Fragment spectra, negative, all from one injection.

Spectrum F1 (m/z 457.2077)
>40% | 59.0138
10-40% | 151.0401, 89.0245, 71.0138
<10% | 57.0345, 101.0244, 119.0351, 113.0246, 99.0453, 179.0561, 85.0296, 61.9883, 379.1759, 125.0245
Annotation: Composition C22H33O10-; not identified further. Energy setting: 27.5.
Peak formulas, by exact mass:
57.0345 C3H5O-
59.0138 C2H3O2-
71.0138 C3H3O2-
85.0296 C4H5O2-
89.0245 C3H5O3-
99.0453 C5H7O2-
101.0244 C4H5O3-
113.0246 C5H5O3-
119.0351 C4H7O4-
151.0401 C8H7O3-
179.0561 C6H11O6-
379.1759 C20H27O7- (loss of C2H6O3)
Structure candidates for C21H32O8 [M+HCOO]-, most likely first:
CC(=O)OCC1OC(OC(C)C=CC2C(C)=CC(=O)CC2(C)C)C(O)C(O)C1O, p=0.43
CC(=O)OC1C(OC(C)C=CC2C(C)=CC(=O)CC2(C)C)OC(CO)C(O)C1O (in silico), p=0.03
not listed, p=0.54

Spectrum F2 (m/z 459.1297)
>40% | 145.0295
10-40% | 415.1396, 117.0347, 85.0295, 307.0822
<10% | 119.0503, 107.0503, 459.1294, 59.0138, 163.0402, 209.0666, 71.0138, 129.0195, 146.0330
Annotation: Likely formula C23H24O10 ([M-H]-, ion C23H23O10-). Energy setting: 27.5.
Peak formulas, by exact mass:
59.0138 C2H3O2-
71.0138 C3H3O2-
85.0295 C4H5O2-
107.0503 C7H7O-
117.0347 C8H5O-
119.0503 C8H7O-
129.0195 C5H5O4-
145.0295 C9H5O2-
163.0402 C9H7O3-
209.0666 C7H13O7-
307.0822 C15H15O7- (loss of C8H8O3)
415.1396 C22H23O8- (loss of CO2)
459.1294 precursor

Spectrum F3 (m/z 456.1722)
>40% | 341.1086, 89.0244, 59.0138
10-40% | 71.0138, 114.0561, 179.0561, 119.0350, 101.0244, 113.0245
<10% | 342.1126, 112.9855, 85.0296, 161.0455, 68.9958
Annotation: Composition C17H30NO13-; not identified further. Energy setting: 27.5.
Peak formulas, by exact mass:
59.0138 C2H3O2-
71.0138 C3H3O2-
85.0296 C4H5O2-
89.0244 C3H5O3-
101.0244 C4H5O3-
113.0245 C5H5O3-
114.0561 C5H8NO2-
119.0350 C4H7O4-
161.0455 C6H9O5-
179.0561 C6H11O6-
341.1086 C12H21O11- (loss of C5H9NO2)

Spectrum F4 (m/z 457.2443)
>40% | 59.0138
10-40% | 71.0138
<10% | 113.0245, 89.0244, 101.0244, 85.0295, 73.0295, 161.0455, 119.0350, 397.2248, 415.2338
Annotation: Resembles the [M+HCOO]- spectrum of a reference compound (CC1=CC2C(CC1OC1OC(CO)C(O)C(O)C1O)C(C)CC(=O)C2C(C)C, m/z 443.2287); the precursor differs by +CH2. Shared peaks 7, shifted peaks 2. Likely C22H36O7, observed as [M+HCOO]-. Probably one more CH2 (methylated form or homolog); the site is not known. Energy setting: 27.5.
Peak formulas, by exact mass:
59.0138 C2H3O2-
71.0138 C3H3O2-
73.0295 C3H5O2-
85.0295 C4H5O2-
89.0244 C3H5O3-
101.0244 C4H5O3-
113.0245 C5H5O3-
161.0455 C6H9O5-
397.2248 C21H33O7- (loss of C2H4O2)

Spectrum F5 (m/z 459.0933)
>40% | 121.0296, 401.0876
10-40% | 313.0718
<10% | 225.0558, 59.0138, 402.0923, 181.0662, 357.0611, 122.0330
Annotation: Likely formula C22H20O11 ([M-H]-, ion C22H19O11-). Energy setting: 27.5.
Peak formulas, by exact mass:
59.0138 C2H3O2-
121.0296 C7H5O2-
181.0662 C13H9O-
225.0558 C14H9O3-
313.0718 C17H13O6- (loss of C5H6O5)
401.0876 C20H17O9- (loss of C2H2O2)

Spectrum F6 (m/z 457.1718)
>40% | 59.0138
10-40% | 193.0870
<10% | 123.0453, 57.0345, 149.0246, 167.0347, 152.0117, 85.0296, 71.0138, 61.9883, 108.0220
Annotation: Composition C21H29O11-; not identified further. Energy setting: 27.5.
Peak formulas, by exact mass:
57.0345 C3H5O-
59.0138 C2H3O2-
123.0453 C7H7O2-
149.0246 C8H5O3-
167.0347 C8H7O4-
193.0870 C11H13O3-

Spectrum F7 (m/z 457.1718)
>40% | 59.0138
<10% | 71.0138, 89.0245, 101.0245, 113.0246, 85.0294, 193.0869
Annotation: Composition C21H29O11-; not identified further. Energy setting: 27.5.
Peak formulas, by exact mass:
59.0138 C2H3O2-
71.0138 C3H3O2-
89.0245 C3H5O3-

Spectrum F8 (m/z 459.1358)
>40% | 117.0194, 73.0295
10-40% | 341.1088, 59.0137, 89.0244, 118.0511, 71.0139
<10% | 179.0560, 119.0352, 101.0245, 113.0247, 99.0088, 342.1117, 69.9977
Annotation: Composition C16H27O15-; not identified further. Energy setting: 27.5.
Peak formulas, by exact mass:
59.0137 C2H3O2-
71.0139 C3H3O2-
73.0295 C3H5O2-
89.0244 C3H5O3-
99.0088 C4H3O3-
101.0245 C4H5O3-
113.0247 C5H5O3-
117.0194 C4H5O4-
119.0352 C4H7O4-
179.0560 C6H11O6-
341.1088 C12H21O11- (loss of C4H6O4)

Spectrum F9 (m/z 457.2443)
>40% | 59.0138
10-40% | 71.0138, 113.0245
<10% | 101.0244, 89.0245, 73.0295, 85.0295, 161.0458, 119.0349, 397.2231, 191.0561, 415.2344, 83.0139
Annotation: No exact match. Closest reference: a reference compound, CC1=CC2C(CC1OC1OC(CO)C(O)C(O)C1O)C(C)CC(=O)C2C(C)C ([M+HCOO]- 443.2287), shifted by +14.0157 (+CH2). (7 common, 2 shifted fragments) That gives C22H36O7 ([M+HCOO]-). Probably one more CH2 (methylated form or homolog); the site is not known. Energy setting: 27.5.
Peak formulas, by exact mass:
59.0138 C2H3O2-
71.0138 C3H3O2-
73.0295 C3H5O2-
85.0295 C4H5O2-
89.0245 C3H5O3-
101.0244 C4H5O3-
113.0245 C5H5O3-
161.0458 C6H9O5-
397.2231 C21H33O7- (loss of C2H4O2)

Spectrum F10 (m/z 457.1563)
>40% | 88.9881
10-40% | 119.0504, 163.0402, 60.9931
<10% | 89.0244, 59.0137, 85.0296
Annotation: Formula C16H28O12 ([M+HCOO]-), rings plus double bonds: 3. No structure assigned. Energy setting: 27.5.
Peak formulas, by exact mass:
60.9931 CHO3-
88.9881 C2HO4-
89.0244 C3H5O3-
119.0504 C8H7O-
163.0402 C9H7O3-

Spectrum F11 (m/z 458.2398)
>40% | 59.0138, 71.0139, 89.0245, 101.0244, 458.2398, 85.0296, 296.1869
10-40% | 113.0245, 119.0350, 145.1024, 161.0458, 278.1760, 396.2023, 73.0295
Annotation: Composition C22H36NO9-; not identified further. Energy setting: 27.5.
Peak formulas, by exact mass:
59.0138 C2H3O2-
71.0139 C3H3O2-
73.0295 C3H5O2-
85.0296 C4H5O2-
89.0245 C3H5O3-
101.0244 C4H5O3-
113.0245 C5H5O3-
119.0350 C4H7O4-
145.1024 C11H13-
161.0458 C6H9O5-
278.1760 C16H24NO3- (loss of C6H12O6)
296.1869 C16H26NO4- (loss of C6H10O5)
458.2398 precursor

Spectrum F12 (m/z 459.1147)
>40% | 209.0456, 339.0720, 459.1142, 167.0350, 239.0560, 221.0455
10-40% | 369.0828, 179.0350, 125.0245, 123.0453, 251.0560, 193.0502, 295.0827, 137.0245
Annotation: Likely formula C19H24O13 ([M-H]-, ion C19H23O13-). Energy setting: 27.5.
Peak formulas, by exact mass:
123.0453 C7H7O2-
125.0245 C6H5O3-
137.0245 C7H5O3-
167.0350 C8H7O4-
179.0350 C9H7O4-
193.0502 C10H9O4-
209.0456 C10H9O5-
221.0455 C11H9O5-
239.0560 C11H11O6-
251.0560 C12H11O6-
295.0827 C14H15O7- (loss of C5H8O6)
339.0720 C15H15O9- (loss of C4H8O4)
369.0828 C16H17O10- (loss of C3H6O3)
459.1142 precursor

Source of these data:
Study organism: Zanthoxylum armatum
Mass spectrometer: Q Exactive
Data set: Reference metabolome of Zanthoxylum armatum, several tissues, redundant spectra removed
